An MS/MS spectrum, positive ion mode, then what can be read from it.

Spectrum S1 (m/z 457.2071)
85.0289[59.9] = C4H5O2+
95.0496[20.2] = C6H7O+
103.0394[79.5] = C4H7O3+
127.0391[100.0] = C6H7O3+
145.0497[66.1] = C6H9O4+
151.1118[66.4] = C10H15O+
163.1119[48.6] = C11H15O+
169.1222[55.9] = C10H17O2+
193.1226[32.5] = C12H17O2+
235.1330[46.5] = C14H19O3+
259.1325[32.2] = C16H19O3+ (C6H14O7 lost)
277.1434[19.7] = C16H21O4+ (C6H12O6 lost)
439.1958[33.2] = C22H31O9+ (H2O lost)
457.2046[43.7] = C22H33O10+ (precursor)
Best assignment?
Ion formula C22H33O10+; adduct and structure open. RT 5.9 min.

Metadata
Species: Chrysanthemum
Instrument: Orbitrap Fusion
Sample: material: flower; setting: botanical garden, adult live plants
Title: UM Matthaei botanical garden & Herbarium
Tags: Plant peptides
